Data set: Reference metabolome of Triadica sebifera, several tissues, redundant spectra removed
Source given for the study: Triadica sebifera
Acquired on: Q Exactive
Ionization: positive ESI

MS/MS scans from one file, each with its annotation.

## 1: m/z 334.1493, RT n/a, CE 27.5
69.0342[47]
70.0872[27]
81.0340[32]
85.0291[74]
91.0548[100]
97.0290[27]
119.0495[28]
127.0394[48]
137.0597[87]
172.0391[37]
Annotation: The ion is C14H24NO8+.
Fragment ions: 172.0391 C10H6NO2+ loss of C4H18O6; 137.0597 C8H9O2+ loss of C6H15NO6; 127.0394 C6H7O3+; 119.0495 C8H7O+; 97.0290 C5H5O2+; 91.0548 C7H7+; 85.0291 C4H5O2+; 81.0340 C5H5O+; 69.0342 C4H5O+

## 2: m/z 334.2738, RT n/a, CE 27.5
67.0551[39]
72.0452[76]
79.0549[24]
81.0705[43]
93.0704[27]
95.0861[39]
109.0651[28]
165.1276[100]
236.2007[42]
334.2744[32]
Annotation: The ion is C21H36NO2+.
Fragment ions: 334.2744 C21H36NO2+ (precursor); 236.2007 C15H26NO+ loss of C6H10O; 165.1276 C11H17O+ loss of C10H19NO; 109.0651 C7H9O+; 95.0861 C7H11+; 93.0704 C7H9+; 81.0705 C6H9+; 79.0549 C6H7+; 72.0452 C3H6NO+; 67.0551 C5H7+

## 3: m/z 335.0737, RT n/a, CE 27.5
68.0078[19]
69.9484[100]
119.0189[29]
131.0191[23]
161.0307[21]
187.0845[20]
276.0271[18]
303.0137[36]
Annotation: Unknown.

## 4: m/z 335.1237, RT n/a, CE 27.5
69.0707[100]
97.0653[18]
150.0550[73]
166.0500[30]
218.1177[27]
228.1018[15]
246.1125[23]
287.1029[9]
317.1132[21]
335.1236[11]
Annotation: The ion is C16H19N2O6+.
Fragment ions: 335.1236 C16H19N2O6+ (precursor); 317.1132 C16H17N2O5+ loss of H2O; 287.1029 C15H15N2O4+ loss of CH4O2; 246.1125 C14H16NO3+ loss of C2H3NO3; 228.1018 C14H14NO2+ loss of C2H5NO4; 218.1177 C13H16NO2+ loss of C3H3NO4; 166.0500 C8H8NO3+ loss of C8H11NO3; 150.0550 C8H8NO2+ loss of C8H11NO4; 97.0653 C6H9O+; 69.0707 C5H9+

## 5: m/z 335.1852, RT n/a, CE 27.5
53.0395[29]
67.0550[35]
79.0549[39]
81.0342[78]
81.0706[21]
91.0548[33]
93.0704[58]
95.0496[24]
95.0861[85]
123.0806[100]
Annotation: The ion is C19H27O5+.
Fragment ions: 123.0806 C8H11O+; 95.0861 C7H11+; 95.0496 C6H7O+; 93.0704 C7H9+; 91.0548 C7H7+; 81.0706 C6H9+; 81.0342 C5H5O+; 79.0549 C6H7+; 67.0550 C5H7+; 53.0395 C4H5+

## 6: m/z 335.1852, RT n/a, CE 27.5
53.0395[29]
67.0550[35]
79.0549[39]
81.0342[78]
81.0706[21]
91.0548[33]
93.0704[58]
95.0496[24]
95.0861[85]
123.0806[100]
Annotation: The ion is C19H27O5+.
Fragment ions: 123.0806 C8H11O+; 95.0861 C7H11+; 95.0496 C6H7O+; 93.0704 C7H9+; 91.0548 C7H7+; 81.0706 C6H9+; 81.0342 C5H5O+; 79.0549 C6H7+; 67.0550 C5H7+; 53.0395 C4H5+

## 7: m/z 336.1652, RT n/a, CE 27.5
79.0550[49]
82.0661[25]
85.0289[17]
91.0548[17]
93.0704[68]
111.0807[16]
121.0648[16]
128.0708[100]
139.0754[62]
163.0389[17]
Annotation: The ion is C14H26NO8+.
Fragment ions: 163.0389 C9H7O3+ loss of C5H19NO5; 139.0754 C8H11O2+ loss of C6H15NO6; 121.0648 C8H9O+; 111.0807 C7H11O+; 93.0704 C7H9+; 91.0548 C7H7+; 85.0289 C4H5O2+; 79.0550 C6H7+

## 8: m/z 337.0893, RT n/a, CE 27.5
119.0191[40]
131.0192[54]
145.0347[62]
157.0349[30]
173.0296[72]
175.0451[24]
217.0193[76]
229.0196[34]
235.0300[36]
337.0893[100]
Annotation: Unassigned.
